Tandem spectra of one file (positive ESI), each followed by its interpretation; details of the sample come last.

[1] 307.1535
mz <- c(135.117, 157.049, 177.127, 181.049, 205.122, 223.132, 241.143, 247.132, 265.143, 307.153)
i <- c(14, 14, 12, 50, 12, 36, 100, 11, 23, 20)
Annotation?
C17H23O5+; most likely C17H22O5 as [M+H]+. No structure assigned. Confidence 0.70. Elutes at 37.2 min.
Peak formulas, by exact mass: 135.117: C10H15+; 157.049: C7H9O4+; 177.127: C12H17O+; 181.049: C9H9O4+; 205.122: C13H17O2+; 223.132: C13H19O3+ (C4H4O2 lost); 241.143: C13H21O4+ (C4H2O lost); 247.132: C15H19O3+ (C2H4O2 lost); 265.143: C15H21O4+ (C2H2O lost); 307.153: C17H23O5+ (precursor)

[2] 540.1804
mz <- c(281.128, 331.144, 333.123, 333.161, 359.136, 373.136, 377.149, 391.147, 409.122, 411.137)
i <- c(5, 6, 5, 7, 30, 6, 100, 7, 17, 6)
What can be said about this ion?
C27H30N3O7S+; most likely C27H29N3O7S as [M+H]+. No structure assigned. Confidence 0.91. Elutes at 37.2 min.
Peak formulas, by exact mass: 281.128: C17H17N2O2+; 331.144: C21H19N2O2+; 333.123: C20H17N2O3+; 333.161: C21H21N2O2+; 359.136: C19H21NO6+•; 373.136: C23H21N2OS+; 377.149: C22H21N2O4+; 391.147: C23H23N2O2S+; 409.122: C22H21N2O4S+; 411.137: C22H23N2O4S+

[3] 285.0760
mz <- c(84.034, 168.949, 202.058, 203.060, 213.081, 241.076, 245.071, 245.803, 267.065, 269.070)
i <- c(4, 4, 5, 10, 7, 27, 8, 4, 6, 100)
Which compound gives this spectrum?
Unknown. Elutes at 37.3 min.

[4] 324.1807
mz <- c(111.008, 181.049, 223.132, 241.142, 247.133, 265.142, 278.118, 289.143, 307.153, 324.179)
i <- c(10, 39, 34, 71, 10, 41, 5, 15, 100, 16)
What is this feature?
C17H26NO5+; most likely C17H22O5 as [M+NH4]+. No structure assigned. Confidence 0.87. Elutes at 37.4 min.
Peak formulas, by exact mass: 111.008: C5H3O3+; 181.049: C9H9O4+; 223.132: C13H19O3+; 241.142: C13H21O4+ (C4H5NO lost); 247.133: C15H19O3+ (C2H7NO2 lost); 265.142: C15H21O4+ (C2H5NO lost); 289.143: C17H21O4+ (H2O + NH3 lost); 307.153: C17H23O5+ (NH3 lost); 324.179: C17H26NO5+ (precursor)

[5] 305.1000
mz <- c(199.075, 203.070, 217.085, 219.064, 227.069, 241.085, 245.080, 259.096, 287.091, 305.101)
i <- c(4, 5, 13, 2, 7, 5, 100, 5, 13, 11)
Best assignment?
Unknown. Elutes at 37.5 min.

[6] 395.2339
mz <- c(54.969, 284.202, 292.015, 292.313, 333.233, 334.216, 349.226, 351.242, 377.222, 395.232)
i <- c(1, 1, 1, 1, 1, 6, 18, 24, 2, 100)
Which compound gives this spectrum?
The ion is C24H31N2O3+. Confidence 0.97. Elutes at 37.5 min.
Peak formulas, by exact mass: 333.233: C23H29N2+ (CH2O3 lost); 334.216: C23H28NO+ (CH3NO2 lost); 349.226: C23H29N2O+ (CH2O2 lost); 351.242: C23H31N2O+ (CO2 lost); 377.222: C24H29N2O2+ (H2O lost); 395.232: C24H31N2O3+ (precursor)

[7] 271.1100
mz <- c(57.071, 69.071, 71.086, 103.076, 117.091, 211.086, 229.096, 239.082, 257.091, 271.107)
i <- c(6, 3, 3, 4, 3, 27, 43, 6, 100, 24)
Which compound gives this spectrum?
C15H15N2O3+; most likely C15H14N2O3 as [M+H]+. No structure assigned. Confidence 0.99. Elutes at 37.7 min.
Peak formulas, by exact mass: 57.071: C4H9+; 211.086: C13H11N2O+ (C2H4O2 lost); 229.096: C13H13N2O2+ (C2H2O lost); 239.082: C14H11N2O2+ (CH4O lost); 257.091: C14H13N2O3+ (CH2 lost); 271.107: C15H15N2O3+ (precursor)
Structure candidates for C15H14N2O3 [M+H]+, most likely first: Sphecoline C, COC(=O)c1cc2c([nH]c3ccccc32)c(C(C)O)n1, p=14%; COC(=O)c1cc2c([nH]c3ccccc32)c(CCO)n1 (in silico), p=4%; not listed, p=82%

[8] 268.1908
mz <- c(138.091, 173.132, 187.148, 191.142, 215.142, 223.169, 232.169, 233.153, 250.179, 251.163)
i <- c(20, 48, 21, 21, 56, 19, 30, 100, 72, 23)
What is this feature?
C15H26NO3+; most likely C15H25NO3 as [M+H]+. No structure assigned. Confidence 0.84. Elutes at 37.8 min.
Peak formulas, by exact mass: 138.091: C8H12NO+; 173.132: C13H17+ (C2H9NO3 lost); 187.148: C14H19+ (CH7NO3 lost); 191.142: C13H19O+ (C2H7NO2 lost); 215.142: C15H19O+ (2 H2O + NH3 lost); 223.169: C14H23O2+ (CH3NO lost); 232.169: C15H22NO+ (2 H2O lost); 233.153: C15H21O2+ (H2O + NH3 lost); 250.179: C15H24NO2+ (H2O lost); 251.163: C15H23O3+ (NH3 lost)

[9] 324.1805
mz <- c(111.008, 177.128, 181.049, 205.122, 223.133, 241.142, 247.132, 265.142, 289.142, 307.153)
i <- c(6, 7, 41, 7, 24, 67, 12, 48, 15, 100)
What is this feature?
C17H26NO5+; most likely C17H22O5 as [M+NH4]+. No structure assigned. Confidence 0.87. Elutes at 37.9 min.
Peak formulas, by exact mass: 111.008: C5H3O3+; 177.128: C12H17O+; 181.049: C9H9O4+; 205.122: C13H17O2+; 223.133: C13H19O3+; 241.142: C13H21O4+ (C4H5NO lost); 247.132: C15H19O3+ (C2H7NO2 lost); 265.142: C15H21O4+ (C2H5NO lost); 289.142: C17H21O4+ (H2O + NH3 lost); 307.153: C17H23O5+ (NH3 lost)

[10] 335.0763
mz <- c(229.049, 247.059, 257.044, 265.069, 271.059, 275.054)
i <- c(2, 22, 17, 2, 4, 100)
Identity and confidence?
C16H15O8+; most likely C16H14O8 as [M+H]+. No structure assigned. Confidence 0.94. Elutes at 37.9 min.
Peak formulas, by exact mass: 247.059: C13H11O5+ (C3H4O3 lost); 257.044: C14H9O5+ (C2H6O3 lost); 275.054: C14H11O6+ (C2H4O2 lost)

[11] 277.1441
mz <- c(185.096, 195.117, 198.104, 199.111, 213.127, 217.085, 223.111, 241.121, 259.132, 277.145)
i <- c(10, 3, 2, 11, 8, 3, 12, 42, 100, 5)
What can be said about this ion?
C16H21O4+; most likely C16H20O4 as [M+H]+. No structure assigned. Confidence 0.89. Elutes at 38.1 min.
Peak formulas, by exact mass: 185.096: C13H13O+ (C3H8O3 lost); 199.111: C14H15O+ (C2H6O3 lost); 213.127: C15H17O+ (CH2O2 + H2O lost); 223.111: C16H15O+ (3 H2O lost); 241.121: C16H17O2+ (2 H2O lost); 259.132: C16H19O3+ (H2O lost); 277.145: C16H21O4+ (precursor)

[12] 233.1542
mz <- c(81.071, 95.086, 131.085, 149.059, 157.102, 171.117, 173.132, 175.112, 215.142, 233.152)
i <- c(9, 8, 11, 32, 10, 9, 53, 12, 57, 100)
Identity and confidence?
The ion is C15H21O2+. Confidence 0.99. Elutes at 38.2 min.
Peak formulas, by exact mass: 81.071: C6H9+; 95.086: C7H11+; 131.085: C10H11+; 149.059: C9H9O2+ (C6H12 lost); 171.117: C13H15+ (C2H6O2 lost); 173.132: C13H17+ (C2H4O2 lost); 175.112: C12H15O+ (C3H6O lost); 215.142: C15H19O+ (H2O lost); 233.152: C15H21O2+ (precursor)

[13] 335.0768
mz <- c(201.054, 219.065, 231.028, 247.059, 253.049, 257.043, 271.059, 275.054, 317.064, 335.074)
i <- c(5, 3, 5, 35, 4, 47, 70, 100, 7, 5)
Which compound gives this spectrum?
C16H15O8+; most likely C16H14O8 as [M+H]+. No structure assigned. Confidence 0.94. Elutes at 38.6 min.
Peak formulas, by exact mass: 201.054: C12H9O3+; 231.028: C12H7O5+; 247.059: C13H11O5+ (C3H4O3 lost); 257.043: C14H9O5+ (C2H6O3 lost); 271.059: C15H11O5+ (CH2O2 + H2O lost); 275.054: C14H11O6+ (C2H4O2 lost); 317.064: C16H13O7+ (H2O lost); 335.074: C16H15O8+ (precursor)

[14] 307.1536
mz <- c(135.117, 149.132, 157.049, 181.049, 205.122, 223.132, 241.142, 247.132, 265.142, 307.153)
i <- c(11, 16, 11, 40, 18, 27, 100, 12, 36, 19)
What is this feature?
The ion is C17H23O5+. Confidence 1.00. Elutes at 38.8 min.
Peak formulas, by exact mass: 135.117: C10H15+; 149.132: C11H17+; 157.049: C7H9O4+; 181.049: C9H9O4+; 205.122: C13H17O2+; 223.132: C13H19O3+ (C4H4O2 lost); 241.142: C13H21O4+ (C4H2O lost); 247.132: C15H19O3+ (C2H4O2 lost); 265.142: C15H21O4+ (C2H2O lost); 307.153: C17H23O5+ (precursor)

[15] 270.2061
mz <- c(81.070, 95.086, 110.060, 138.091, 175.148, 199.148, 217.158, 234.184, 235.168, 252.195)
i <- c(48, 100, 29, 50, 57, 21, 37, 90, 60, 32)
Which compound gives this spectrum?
The ion is C15H28NO3+. Confidence 1.00. Elutes at 38.8 min.
Peak formulas, by exact mass: 81.070: C6H9+; 95.086: C7H11+; 110.060: C6H8NO+; 138.091: C8H12NO+; 175.148: C13H19+ (C2H9NO3 lost); 199.148: C15H19+ (H9NO3 lost); 217.158: C15H21O+ (2 H2O + NH3 lost); 234.184: C15H24NO+ (2 H2O lost); 235.168: C15H23O2+ (H2O + NH3 lost); 252.195: C15H26NO2+ (H2O lost)

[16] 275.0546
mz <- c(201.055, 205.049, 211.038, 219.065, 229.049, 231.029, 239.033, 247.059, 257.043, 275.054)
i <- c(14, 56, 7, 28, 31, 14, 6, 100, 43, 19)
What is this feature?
The ion is C14H11O6+. Confidence 1.00. Elutes at 38.8 min.
Peak formulas, by exact mass: 201.055: C12H9O3+ (C2H2O3 lost); 205.049: C11H9O4+ (C3H2O2 lost); 211.038: C13H7O3+ (CH2O2 + H2O lost); 219.065: C12H11O4+ (C2O2 lost); 229.049: C13H9O4+ (CH2O2 lost); 231.029: C12H7O5+ (C2H4O lost); 247.059: C13H11O5+ (CO lost); 257.043: C14H9O5+ (H2O lost); 275.054: C14H11O6+ (precursor)

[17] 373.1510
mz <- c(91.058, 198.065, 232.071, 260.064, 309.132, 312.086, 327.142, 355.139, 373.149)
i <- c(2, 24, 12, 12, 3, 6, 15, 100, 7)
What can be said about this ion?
C18H21N4O5+; most likely C18H20N4O5 as [M+H]+. No structure assigned. Class: Carboxylic acids and derivatives. Confidence 0.94. Elutes at 39.0 min.
Peak formulas, by exact mass: 198.065: C11H8N3O+; 232.071: C11H10N3O3+; 312.086: C17H14NO5+ (CH7N3 lost); 355.139: C18H19N4O4+ (H2O lost); 373.149: C18H21N4O5+ (precursor)

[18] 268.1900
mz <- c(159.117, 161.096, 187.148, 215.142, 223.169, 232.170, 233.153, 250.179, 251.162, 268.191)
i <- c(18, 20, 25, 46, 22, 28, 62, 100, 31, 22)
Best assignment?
C15H26NO3+; most likely C15H25NO3 as [M+H]+. No structure assigned. Confidence 0.81. Elutes at 39.0 min.
Peak formulas, by exact mass: 159.117: C12H15+; 187.148: C14H19+ (CH7NO3 lost); 215.142: C15H19O+ (2 H2O + NH3 lost); 223.169: C14H23O2+ (CH3NO lost); 232.170: C15H22NO+ (2 H2O lost); 233.153: C15H21O2+ (H2O + NH3 lost); 250.179: C15H24NO2+ (H2O lost); 251.162: C15H23O3+ (NH3 lost); 268.191: C15H26NO3+ (precursor)

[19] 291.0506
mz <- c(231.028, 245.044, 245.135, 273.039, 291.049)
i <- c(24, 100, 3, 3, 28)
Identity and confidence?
Tentative composition C14H11O7+. Confidence 0.83. Elutes at 39.4 min.
Peak formulas, by exact mass: 231.028: C12H7O5+ (C2H4O2 lost); 245.044: C13H9O5+ (CH2O2 lost); 291.049: C14H11O7+ (precursor)

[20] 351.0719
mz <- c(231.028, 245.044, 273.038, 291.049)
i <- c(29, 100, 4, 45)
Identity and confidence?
The ion is C16H15O9+. Confidence 0.98. Elutes at 39.4 min.
Peak formulas, by exact mass: 231.028: C12H7O5+; 245.044: C13H9O5+; 273.038: C14H9O6+ (C2H6O3 lost); 291.049: C14H11O7+ (C2H4O2 lost)

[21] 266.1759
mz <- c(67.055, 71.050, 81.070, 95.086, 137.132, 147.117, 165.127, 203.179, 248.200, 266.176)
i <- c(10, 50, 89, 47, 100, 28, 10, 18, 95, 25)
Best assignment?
The ion is C15H24NO3+. Confidence 1.00. Elutes at 39.4 min.
Peak formulas, by exact mass: 67.055: C5H7+; 71.050: C4H7O+; 81.070: C6H9+; 95.086: C7H11+; 137.132: C10H17+; 147.117: C11H15+; 165.127: C11H17O+; 266.176: C15H24NO3+ (precursor)

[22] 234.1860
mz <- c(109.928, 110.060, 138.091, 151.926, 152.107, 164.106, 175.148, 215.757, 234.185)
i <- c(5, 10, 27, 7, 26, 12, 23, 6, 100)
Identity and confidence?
The ion is C15H24NO+. Confidence 0.99. Elutes at 39.9 min.
Peak formulas, by exact mass: 110.060: C6H8NO+; 138.091: C8H12NO+ (C7H12 lost); 152.107: C9H14NO+ (C6H10 lost); 164.106: C10H14NO+ (C5H10 lost); 175.148: C13H19+ (C2H5NO lost); 234.185: C15H24NO+ (precursor)
Structure candidates for C15H23NO [M+H]+, most likely first: CC1CCC2(C)C(C)C3=CC(=O)NC3CC12C, p=10%; CC1(C)CCCC2(C)C3=C(CCC12)C(O)=NC3 (in silico), p=9%; C=C1CCCC(C)(C)C1CCC1=CC(=O)NC1 (in silico), p=4%; not listed, p=77%

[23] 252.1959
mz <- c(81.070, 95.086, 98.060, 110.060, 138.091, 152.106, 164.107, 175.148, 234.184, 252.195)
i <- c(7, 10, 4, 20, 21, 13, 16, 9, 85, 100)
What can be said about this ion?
The ion is C15H26NO2+. Confidence 1.00. Elutes at 40.1 min.
Peak formulas, by exact mass: 81.070: C6H9+; 95.086: C7H11+; 98.060: C5H8NO+; 110.060: C6H8NO+; 138.091: C8H12NO+; 152.106: C9H14NO+; 164.107: C10H14NO+ (C5H12O lost); 175.148: C13H19+ (C2H7NO2 lost); 234.184: C15H24NO+ (H2O lost); 252.195: C15H26NO2+ (precursor)

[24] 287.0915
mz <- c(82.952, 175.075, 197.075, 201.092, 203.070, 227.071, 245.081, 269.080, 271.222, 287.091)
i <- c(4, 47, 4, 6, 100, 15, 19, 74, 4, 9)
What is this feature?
C16H15O5+; most likely C16H14O5 as [M+H]+. No structure assigned. Confidence 0.86. Elutes at 40.1 min.
Peak formulas, by exact mass: 175.075: C11H11O2+; 201.092: C13H13O2+ (C3H2O3 lost); 203.070: C12H11O3+ (C4H4O2 lost); 227.071: C14H11O3+ (C2H4O2 lost); 245.081: C14H13O4+ (C2H2O lost); 269.080: C16H13O4+ (H2O lost); 287.091: C16H15O5+ (precursor)

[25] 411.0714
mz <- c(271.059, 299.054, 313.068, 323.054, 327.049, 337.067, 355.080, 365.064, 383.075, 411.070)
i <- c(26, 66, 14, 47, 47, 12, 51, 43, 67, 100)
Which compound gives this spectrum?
The ion is C21H15O9+. Confidence 1.00. Elutes at 40.3 min.
Peak formulas, by exact mass: 271.059: C15H11O5+; 299.054: C16H11O6+; 313.068: C17H13O6+ (C4H2O3 lost); 323.054: C18H11O6+ (C3H4O3 lost); 327.049: C17H11O7+ (C4H4O2 lost); 355.080: C19H15O7+ (C2O2 lost); 365.064: C20H13O7+ (CH2O2 lost); 383.075: C20H15O8+ (CO lost); 411.070: C21H15O9+ (precursor)

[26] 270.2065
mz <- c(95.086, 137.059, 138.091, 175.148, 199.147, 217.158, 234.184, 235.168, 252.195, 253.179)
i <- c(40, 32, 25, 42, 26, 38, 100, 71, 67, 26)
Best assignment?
The ion is C15H28NO3+. Confidence 1.00. Elutes at 40.3 min.
Peak formulas, by exact mass: 95.086: C7H11+; 137.059: C8H9O2+; 138.091: C8H12NO+; 175.148: C13H19+ (C2H9NO3 lost); 199.147: C15H19+ (H9NO3 lost); 217.158: C15H21O+ (2 H2O + NH3 lost); 234.184: C15H24NO+ (2 H2O lost); 235.168: C15H23O2+ (H2O + NH3 lost); 252.195: C15H26NO2+ (H2O lost); 253.179: C15H25O3+ (NH3 lost)

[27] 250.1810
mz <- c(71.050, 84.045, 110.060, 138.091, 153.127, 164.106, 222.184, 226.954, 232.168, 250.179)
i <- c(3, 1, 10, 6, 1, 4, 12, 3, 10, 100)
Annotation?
The ion is C15H24NO2+. Confidence 1.00. Elutes at 40.5 min.
Peak formulas, by exact mass: 71.050: C4H7O+; 84.045: C4H6NO+; 110.060: C6H8NO+; 138.091: C8H12NO+; 153.127: C10H17O+ (C5H7NO lost); 164.106: C10H14NO+ (C5H10O lost); 222.184: C14H24NO+ (CO lost); 232.168: C15H22NO+ (H2O lost); 250.179: C15H24NO2+ (precursor)

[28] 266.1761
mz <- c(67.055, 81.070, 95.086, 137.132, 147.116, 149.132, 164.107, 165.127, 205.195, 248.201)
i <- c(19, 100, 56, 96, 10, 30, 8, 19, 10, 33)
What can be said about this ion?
The ion is C15H24NO3+. Confidence 1.00. Elutes at 40.8 min.
Peak formulas, by exact mass: 67.055: C5H7+; 81.070: C6H9+; 95.086: C7H11+; 137.132: C10H17+; 147.116: C11H15+; 149.132: C11H17+; 164.107: C10H14NO+; 165.127: C11H17O+

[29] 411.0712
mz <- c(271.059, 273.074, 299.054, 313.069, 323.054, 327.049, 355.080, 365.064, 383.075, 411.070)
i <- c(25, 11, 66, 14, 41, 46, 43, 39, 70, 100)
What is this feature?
The ion is C21H15O9+. Confidence 1.00. Elutes at 41.0 min.
Peak formulas, by exact mass: 271.059: C15H11O5+; 299.054: C16H11O6+; 313.069: C17H13O6+ (C4H2O3 lost); 323.054: C18H11O6+ (C3H4O3 lost); 327.049: C17H11O7+ (C4H4O2 lost); 355.080: C19H15O7+ (C2O2 lost); 365.064: C20H13O7+ (CH2O2 lost); 383.075: C20H15O8+ (CO lost); 411.070: C21H15O9+ (precursor)

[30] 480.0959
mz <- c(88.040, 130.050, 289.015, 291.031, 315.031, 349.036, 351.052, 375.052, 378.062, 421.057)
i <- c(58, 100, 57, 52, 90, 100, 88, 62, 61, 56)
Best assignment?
C21H22NO10S+; most likely C21H21NO10S as [M+H]+. No structure assigned. Confidence 0.99. Elutes at 41.2 min.
Peak formulas, by exact mass: 88.040: C3H6NO2+; 130.050: C5H8NO3+; 289.015: C14H9O5S+; 291.031: C14H11O5S+; 315.031: C16H11O5S+; 349.036: C16H13O7S+; 351.052: C16H15O7S+; 375.052: C18H15O7S+; 378.062: C17H16NO7S+; 421.057: C19H17O9S+ (C2H5NO lost)

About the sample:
Source: Streptomyces coelicolor
Instrument: Diones UltiMate 3000
Study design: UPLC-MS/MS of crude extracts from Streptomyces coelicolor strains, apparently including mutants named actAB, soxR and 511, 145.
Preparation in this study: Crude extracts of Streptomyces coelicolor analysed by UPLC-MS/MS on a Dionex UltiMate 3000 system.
Study: Streptomyces data August 2019
Keywords: Streptomyces
Repository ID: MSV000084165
